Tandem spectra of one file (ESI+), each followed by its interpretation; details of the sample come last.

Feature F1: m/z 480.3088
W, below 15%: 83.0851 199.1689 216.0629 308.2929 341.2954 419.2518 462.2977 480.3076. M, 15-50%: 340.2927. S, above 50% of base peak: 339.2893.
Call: LPE 18:1, C23H46NO7P, [M+H]+; lysophosphatidylethanolamine by its class-specific fragments. Retention time: 4.9 min.
Peak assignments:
m/z 199.1689 C12H23O2+
m/z 216.0629 C5H15NO6P+
m/z 308.2929 C20H38NO+ (loss of C3H9O6P)
m/z 339.2893 C21H39O3+ (loss of C2H8NO4P)
m/z 462.2977 C23H45NO6P+ (loss of H2O)
m/z 480.3076 C23H47NO7P+ (precursor)

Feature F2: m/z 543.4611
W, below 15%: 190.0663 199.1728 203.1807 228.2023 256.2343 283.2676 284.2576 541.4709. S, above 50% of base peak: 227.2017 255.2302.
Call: No confident match or formula. Retention time: 9.2 min.

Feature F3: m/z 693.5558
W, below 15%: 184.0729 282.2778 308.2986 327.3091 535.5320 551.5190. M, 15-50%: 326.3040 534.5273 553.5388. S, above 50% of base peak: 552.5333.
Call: The ion is C37H78N2O7P+. Class: Organic phosphoric acids and derivatives. Estimated probability 0.92. Retention time: 11.9 min.
Peak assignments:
m/z 184.0729 C5H15NO4P+
m/z 282.2778 C18H36NO+
m/z 326.3040 C20H40NO2+
m/z 552.5333 C35H70NO3+ (loss of C2H8NO4P)

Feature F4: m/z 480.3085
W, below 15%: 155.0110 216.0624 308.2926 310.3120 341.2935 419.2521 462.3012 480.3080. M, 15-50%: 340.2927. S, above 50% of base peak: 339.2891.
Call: Fragments are those of a lysophosphatidylethanolamine. Mass fits LPE 18:1, C23H46NO7P, as [M+H]+. Retention time: 4.9 min.
Peak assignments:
m/z 216.0624 C5H15NO6P+
m/z 308.2926 C20H38NO+ (loss of C3H9O6P)
m/z 339.2891 C21H39O3+ (loss of C2H8NO4P)
m/z 480.3080 C23H47NO7P+ (precursor)

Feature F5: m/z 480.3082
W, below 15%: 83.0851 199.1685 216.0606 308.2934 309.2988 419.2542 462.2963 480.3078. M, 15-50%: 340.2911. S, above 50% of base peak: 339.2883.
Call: Level 3: LPE 18:1 | C23H46NO7P | [M+H]+. Retention time: 4.9 min.
Peak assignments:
m/z 83.0851 C6H11+
m/z 199.1685 C12H23O2+
m/z 308.2934 C20H38NO+ (loss of C3H9O6P)
m/z 339.2883 C21H39O3+ (loss of C2H8NO4P)
m/z 419.2542 C21H40O6P+ (loss of C2H7NO)
m/z 462.2963 C23H45NO6P+ (loss of H2O)
m/z 480.3078 C23H47NO7P+ (precursor)

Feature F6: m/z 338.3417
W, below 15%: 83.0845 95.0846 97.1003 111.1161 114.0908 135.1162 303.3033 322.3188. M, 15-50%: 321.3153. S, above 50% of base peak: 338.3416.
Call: FA 22:1 amide, C22H43NO, [M+H]+ (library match). Class: fatty acid amide. Retention time: 7.7 min.
Peak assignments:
m/z 83.0845 C6H11+
m/z 95.0846 C7H11+
m/z 97.1003 C7H13+
m/z 111.1161 C8H15+
m/z 114.0908 C6H12NO+
m/z 135.1162 C10H15+
m/z 303.3033 C22H39+ (loss of H2O + NH3)
m/z 321.3153 C22H41O+ (loss of NH3)
m/z 338.3416 C22H44NO+ (precursor)

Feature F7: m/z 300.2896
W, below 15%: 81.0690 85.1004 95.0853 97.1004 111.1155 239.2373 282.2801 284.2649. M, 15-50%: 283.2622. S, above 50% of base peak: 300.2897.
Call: The ion is C18H38NO2+. Class: Organonitrogen compounds. Estimated probability 1.00. Retention time: 5.7 min.
Peak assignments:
m/z 81.0690 C6H9+
m/z 85.1004 C6H13+
m/z 95.0853 C7H11+
m/z 97.1004 C7H13+
m/z 111.1155 C8H15+ (loss of C10H23NO2)
m/z 239.2373 C16H31O+ (loss of C2H7NO)
m/z 283.2622 C18H35O2+ (loss of NH3)
m/z 300.2897 C18H38NO2+ (precursor)

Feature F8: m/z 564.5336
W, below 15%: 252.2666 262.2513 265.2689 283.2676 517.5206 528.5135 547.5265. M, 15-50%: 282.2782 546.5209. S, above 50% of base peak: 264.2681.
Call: ceramide; Cer 18:1;O2/18:1; C36H69NO3; [M+H]+. Retention time: 9.4 min.
Peak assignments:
m/z 262.2513 C18H32N+
m/z 264.2681 C18H34N+
m/z 282.2782 C18H36NO+
m/z 528.5135 C36H66NO+ (loss of 2 H2O)
m/z 546.5209 C36H68NO2+ (loss of H2O)

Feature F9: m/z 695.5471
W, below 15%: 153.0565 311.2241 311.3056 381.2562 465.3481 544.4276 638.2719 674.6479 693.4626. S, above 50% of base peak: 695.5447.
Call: Not annotated. Retention time: 9.9 min.

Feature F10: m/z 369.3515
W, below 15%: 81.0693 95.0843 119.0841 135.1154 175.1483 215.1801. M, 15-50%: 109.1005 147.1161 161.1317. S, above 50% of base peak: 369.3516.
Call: The ion is C27H45+. Class: Steroids and steroid derivatives. Estimated probability 1.00. Retention time: 9.1 min.
Peak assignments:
m/z 81.0693 C6H9+
m/z 95.0843 C7H11+
m/z 109.1005 C8H13+
m/z 119.0841 C9H11+
m/z 135.1154 C10H15+
m/z 147.1161 C11H15+
m/z 161.1317 C12H17+
m/z 175.1483 C13H19+ (loss of C14H26)
m/z 369.3516 C27H45+ (precursor)

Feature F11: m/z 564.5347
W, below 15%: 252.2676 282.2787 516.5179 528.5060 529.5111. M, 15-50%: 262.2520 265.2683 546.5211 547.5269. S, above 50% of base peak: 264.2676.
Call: [M+H]+ of Cer 18:1;O2/18:1, C36H69NO3 (rule-based lipid annotation). Retention time: 9.4 min.
Peak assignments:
m/z 252.2676 C17H34N+
m/z 262.2520 C18H32N+
m/z 264.2676 C18H34N+
m/z 282.2787 C18H36NO+
m/z 546.5211 C36H68NO2+ (loss of H2O)

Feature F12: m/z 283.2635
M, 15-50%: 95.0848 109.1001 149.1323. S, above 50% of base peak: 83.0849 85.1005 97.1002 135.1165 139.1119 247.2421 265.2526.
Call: The ion is C18H35O2+. Estimated probability 1.00. Retention time: 5.3 min.
Peak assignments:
m/z 83.0849 C6H11+
m/z 85.1005 C6H13+ (loss of C12H22O2)
m/z 95.0848 C7H11+ (loss of C11H24O2)
m/z 97.1002 C7H13+ (loss of C11H22O2)
m/z 109.1001 C8H13+ (loss of C10H22O2)
m/z 135.1165 C10H15+ (loss of C8H20O2)
m/z 139.1119 C9H15O+ (loss of C9H20O)
m/z 149.1323 C11H17+ (loss of C7H18O2)
m/z 247.2421 C18H31+ (loss of 2 H2O)
m/z 265.2526 C18H33O+ (loss of H2O)

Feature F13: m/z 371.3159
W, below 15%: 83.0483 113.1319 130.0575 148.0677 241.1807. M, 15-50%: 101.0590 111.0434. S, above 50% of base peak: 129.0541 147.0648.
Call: Level 3: C22H42O4 | [M+H]+ | Di(2-ethylhexyl) adipate or isomer | CCCCC(CC)COC(=O)CCCCC(=O)OCC(CC)CCCC. (Lipids and lipid-like molecules / Fatty Acyls). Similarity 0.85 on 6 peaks. Retention time: 7.6 min.
Peak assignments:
m/z 101.0590 C5H9O2+
m/z 111.0434 C6H7O2+
m/z 129.0541 C6H9O3+
m/z 147.0648 C6H11O4+

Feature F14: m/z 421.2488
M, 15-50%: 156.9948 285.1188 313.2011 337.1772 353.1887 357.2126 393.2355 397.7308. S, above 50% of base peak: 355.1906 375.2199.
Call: Unknown. Retention time: 10.9 min.

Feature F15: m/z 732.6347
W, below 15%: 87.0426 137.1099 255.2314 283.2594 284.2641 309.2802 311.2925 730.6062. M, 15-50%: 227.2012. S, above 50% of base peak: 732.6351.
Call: Not annotated. Retention time: 9.9 min.

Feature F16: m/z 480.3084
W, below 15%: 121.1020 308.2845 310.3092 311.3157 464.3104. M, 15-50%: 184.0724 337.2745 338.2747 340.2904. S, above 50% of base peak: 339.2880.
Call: The ion is C23H47NO7P+. Class: Glycerophospholipids. Estimated probability 0.98. Retention time: 11.6 min.
Peak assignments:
m/z 184.0724 C5H15NO4P+
m/z 310.3092 C20H40NO+ (loss of C3H7O6P)
m/z 339.2880 C21H39O3+ (loss of C2H8NO4P)

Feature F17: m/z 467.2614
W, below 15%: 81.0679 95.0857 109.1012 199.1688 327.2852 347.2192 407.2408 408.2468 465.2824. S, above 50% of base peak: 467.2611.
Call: Likely formula C23H40O8 ([M+Na]+, ion C23H40NaO8+). Estimated probability 0.91. Retention time: 4.9 min.
Peak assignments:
m/z 95.0857 C7H11+
m/z 109.1012 C8H13+
m/z 199.1688 C12H23O2+
m/z 467.2611 C23H40NaO8+ (precursor)

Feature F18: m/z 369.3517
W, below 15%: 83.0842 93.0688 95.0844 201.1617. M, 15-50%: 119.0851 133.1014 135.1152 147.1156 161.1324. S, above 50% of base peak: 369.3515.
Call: The ion is C27H45+. Class: Steroids and steroid derivatives. Estimated probability 1.00. Retention time: 9.1 min.
Peak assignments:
m/z 93.0688 C7H9+
m/z 95.0844 C7H11+
m/z 119.0851 C9H11+
m/z 133.1014 C10H13+
m/z 147.1156 C11H15+
m/z 161.1324 C12H17+
m/z 369.3515 C27H45+ (precursor)

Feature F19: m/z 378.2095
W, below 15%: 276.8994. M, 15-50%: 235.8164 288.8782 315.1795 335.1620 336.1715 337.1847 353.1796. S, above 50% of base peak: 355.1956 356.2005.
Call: Unassigned. Retention time: 10.5 min.

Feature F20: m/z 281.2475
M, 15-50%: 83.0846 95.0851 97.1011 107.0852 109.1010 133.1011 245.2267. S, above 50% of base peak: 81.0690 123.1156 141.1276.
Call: The ion is C18H33O2+. Estimated probability 1.00. Retention time: 5.6 min.
Peak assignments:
m/z 81.0690 C6H9+
m/z 83.0846 C6H11+ (loss of C12H22O2)
m/z 95.0851 C7H11+ (loss of C11H22O2)
m/z 97.1011 C7H13+ (loss of C11H20O2)
m/z 107.0852 C8H11+ (loss of C10H22O2)
m/z 109.1010 C8H13+ (loss of C10H20O2)
m/z 123.1156 C9H15+ (loss of C9H18O2)
m/z 133.1011 C10H13+ (loss of C8H20O2)
m/z 141.1276 C9H17O+ (loss of C9H16O)
m/z 245.2267 C18H29+ (loss of 2 H2O)

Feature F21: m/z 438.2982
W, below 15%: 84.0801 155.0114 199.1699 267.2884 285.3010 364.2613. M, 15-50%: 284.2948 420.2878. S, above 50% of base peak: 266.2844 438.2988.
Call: Tentative: LPE O-16:1 (C21H44NO6P, [M+H]+). Class: ether lysophosphatidylethanolamine. Retention time: 4.9 min.
Peak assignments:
m/z 84.0801 C5H10N+
m/z 266.2844 C18H36N+ (loss of C3H9O6P)
m/z 284.2948 C18H38NO+ (loss of C3H7O5P)
m/z 364.2613 C18H39NO4P+ (loss of C3H6O2)
m/z 420.2878 C21H43NO5P+ (loss of H2O)
m/z 438.2988 C21H45NO6P+ (precursor)

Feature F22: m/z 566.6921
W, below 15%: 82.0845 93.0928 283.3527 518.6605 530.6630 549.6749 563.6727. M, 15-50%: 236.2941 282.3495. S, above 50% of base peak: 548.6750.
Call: No confident match or formula. Retention time: 10.0 min.

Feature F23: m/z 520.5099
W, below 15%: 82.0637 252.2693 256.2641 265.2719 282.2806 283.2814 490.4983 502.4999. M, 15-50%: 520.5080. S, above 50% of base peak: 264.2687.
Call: [M+H-H2O]+ of Cer 18:1;O2/16:0, C34H67NO3 (rule-based lipid annotation). Double-bond positions are not determined. Retention time: 9.4 min.
Peak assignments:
m/z 264.2687 C18H34N+
m/z 520.5080 C34H66NO2+ (precursor)

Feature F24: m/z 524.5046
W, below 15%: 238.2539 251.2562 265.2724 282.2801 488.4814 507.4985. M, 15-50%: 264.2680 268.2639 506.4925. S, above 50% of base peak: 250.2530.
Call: Likely formula C33H65NO3 ([M+H]+, ion C33H66NO3+). Class: Sphingolipids. Estimated probability 0.98. Retention time: 9.0 min.
Peak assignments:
m/z 250.2530 C17H32N+
m/z 264.2680 C18H34N+
m/z 488.4814 C33H62NO+ (loss of 2 H2O)
m/z 506.4925 C33H64NO2+ (loss of H2O)

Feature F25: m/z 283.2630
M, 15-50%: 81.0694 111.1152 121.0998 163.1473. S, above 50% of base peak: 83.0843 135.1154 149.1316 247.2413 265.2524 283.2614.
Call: The ion is C18H35O2+. Estimated probability 1.00. Retention time: 6.9 min.
Peak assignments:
m/z 81.0694 C6H9+
m/z 83.0843 C6H11+
m/z 121.0998 C9H13+ (loss of C9H22O2)
m/z 149.1316 C11H17+ (loss of C7H18O2)
m/z 247.2413 C18H31+ (loss of 2 H2O)
m/z 265.2524 C18H33O+ (loss of H2O)
m/z 283.2614 C18H35O2+ (precursor)

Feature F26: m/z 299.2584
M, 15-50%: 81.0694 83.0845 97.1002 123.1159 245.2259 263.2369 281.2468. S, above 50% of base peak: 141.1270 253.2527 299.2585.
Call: The ion is C18H35O3+. Class: Fatty Acyls. Estimated probability 1.00. Retention time: 5.5 min.
Peak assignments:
m/z 81.0694 C6H9+
m/z 83.0845 C6H11+
m/z 97.1002 C7H13+
m/z 123.1159 C9H15+ (loss of C9H20O3)
m/z 141.1270 C9H17O+ (loss of C9H18O2)
m/z 245.2259 C18H29+ (loss of 3 H2O)
m/z 253.2527 C17H33O+ (loss of CH2O2)
m/z 263.2369 C18H31O+ (loss of 2 H2O)
m/z 281.2468 C18H33O2+ (loss of H2O)
m/z 299.2585 C18H35O3+ (precursor)

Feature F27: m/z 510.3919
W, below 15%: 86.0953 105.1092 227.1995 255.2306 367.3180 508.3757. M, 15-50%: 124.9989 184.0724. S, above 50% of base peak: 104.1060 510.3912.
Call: [M+H]+ of C26H56NO6P. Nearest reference: LPC O-18:0; the fit is partial. Branching and the place of the chain on the backbone are not determined. (ether lysophosphatidylcholine). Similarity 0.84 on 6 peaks. Retention time: 6.0 min.
Peak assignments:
m/z 86.0953 C5H12N+
m/z 104.1060 C5H14NO+
m/z 124.9989 C2H6O4P+
m/z 184.0724 C5H15NO4P+
m/z 510.3912 C26H57NO6P+ (precursor)

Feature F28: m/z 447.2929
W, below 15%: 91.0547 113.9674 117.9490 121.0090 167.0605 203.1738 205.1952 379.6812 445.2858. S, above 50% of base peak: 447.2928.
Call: No confident match or formula. Retention time: 11.5 min.

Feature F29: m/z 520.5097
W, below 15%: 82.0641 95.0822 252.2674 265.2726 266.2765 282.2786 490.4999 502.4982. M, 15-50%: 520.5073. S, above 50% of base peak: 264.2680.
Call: The ion is C34H66NO2+. Class: Sphingolipids. Estimated probability 1.00. Retention time: 9.3 min.
Peak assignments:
m/z 252.2674 C17H34N+
m/z 264.2680 C18H34N+
m/z 282.2786 C18H36NO+
m/z 502.4982 C34H64NO+ (loss of H2O)
m/z 520.5073 C34H66NO2+ (precursor)

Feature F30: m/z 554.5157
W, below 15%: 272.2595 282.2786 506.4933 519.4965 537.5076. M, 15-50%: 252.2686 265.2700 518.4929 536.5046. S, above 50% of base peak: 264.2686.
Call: Likely formula C34H67NO4 ([M+H]+, ion C34H68NO4+). Estimated probability 0.97. Retention time: 8.9 min.
Peak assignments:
m/z 252.2686 C17H34N+
m/z 264.2686 C18H34N+
m/z 282.2786 C18H36NO+
m/z 506.4933 C33H64NO2+ (loss of CH4O2)
m/z 518.4929 C34H64NO2+ (loss of 2 H2O)

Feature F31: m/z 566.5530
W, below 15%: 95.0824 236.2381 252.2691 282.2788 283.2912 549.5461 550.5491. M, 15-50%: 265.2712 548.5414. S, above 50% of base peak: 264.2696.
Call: Fragments are those of a ceramide. Mass fits Cer 18:1;O2/18:0, C36H71NO3, as [M+H]+. Retention time: 11.8 min.
Peak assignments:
m/z 282.2788 C18H36NO+

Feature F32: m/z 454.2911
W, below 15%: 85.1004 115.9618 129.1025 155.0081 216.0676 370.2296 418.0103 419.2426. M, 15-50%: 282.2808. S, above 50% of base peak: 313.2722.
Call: lysophosphatidylethanolamine; LPE 16:0; C21H44NO7P; [M+H]+. Retention time: 11.6 min.
Peak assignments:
m/z 85.1004 C6H13+
m/z 313.2722 C19H37O3+ (loss of C2H8NO4P)

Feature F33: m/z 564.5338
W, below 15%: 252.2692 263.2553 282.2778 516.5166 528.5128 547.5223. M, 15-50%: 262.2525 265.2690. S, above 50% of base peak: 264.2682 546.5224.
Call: Lipid: Cer 18:1;O2/18:1 (C36H69NO3, [M+H]+). Retention time: 9.4 min.
Peak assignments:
m/z 262.2525 C18H32N+
m/z 264.2682 C18H34N+
m/z 282.2778 C18H36NO+
m/z 528.5128 C36H66NO+ (loss of 2 H2O)
m/z 546.5224 C36H68NO2+ (loss of H2O)

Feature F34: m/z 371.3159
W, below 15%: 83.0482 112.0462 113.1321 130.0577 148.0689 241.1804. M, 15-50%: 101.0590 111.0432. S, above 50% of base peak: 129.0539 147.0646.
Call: Level 3: C22H42O4 | [M+H]+ | Di(2-ethylhexyl) adipate or isomer | C(=O)(CCCCC(=O)OCC(CC)CCCC)OCC(CC)CCCC. (Lipids and lipid-like molecules > Fatty Acyls). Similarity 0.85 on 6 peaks. Retention time: 7.6 min.
Peak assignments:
m/z 101.0590 C5H9O2+
m/z 111.0432 C6H7O2+
m/z 129.0539 C6H9O3+
m/z 147.0646 C6H11O4+

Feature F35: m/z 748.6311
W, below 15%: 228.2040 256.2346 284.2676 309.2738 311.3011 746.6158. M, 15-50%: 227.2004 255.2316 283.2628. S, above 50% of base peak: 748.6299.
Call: No annotation. Retention time: 9.4 min.

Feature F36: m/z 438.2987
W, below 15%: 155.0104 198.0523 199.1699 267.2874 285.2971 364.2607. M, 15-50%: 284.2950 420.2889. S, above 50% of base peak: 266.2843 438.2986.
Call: Lipid LPE O-16:1 (C21H44NO6P, [M+H]+); chains and positions are not fixed. Estimated probability 0.90. Retention time: 4.9 min.
Peak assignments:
m/z 155.0104 C3H8O5P+
m/z 198.0523 C5H13NO5P+
m/z 266.2843 C18H36N+ (loss of C3H9O6P)
m/z 284.2950 C18H38NO+ (loss of C3H7O5P)
m/z 364.2607 C18H39NO4P+ (loss of C3H6O2)
m/z 438.2986 C21H45NO6P+ (precursor)

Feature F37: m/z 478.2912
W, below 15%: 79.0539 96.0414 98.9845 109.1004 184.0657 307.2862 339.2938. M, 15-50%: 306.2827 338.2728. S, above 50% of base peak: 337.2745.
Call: Lipid: LPE 18:2 (C23H44NO7P, [M+H]+). Retention time: 11.6 min.
Peak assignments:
m/z 79.0539 C6H7+
m/z 98.9845 H4O4P+
m/z 109.1004 C8H13+

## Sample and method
Organism: Homo sapiens
Mass spectrometer: maXis
Study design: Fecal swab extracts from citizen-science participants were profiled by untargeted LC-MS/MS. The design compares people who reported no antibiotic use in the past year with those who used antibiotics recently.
Extract: 90% ethanol
Method: RP C18 LC-MS/MS positive, maXis qTOF
Material: feces (swab extract)
Title: AMG 500 antibiotics 09222016
Repository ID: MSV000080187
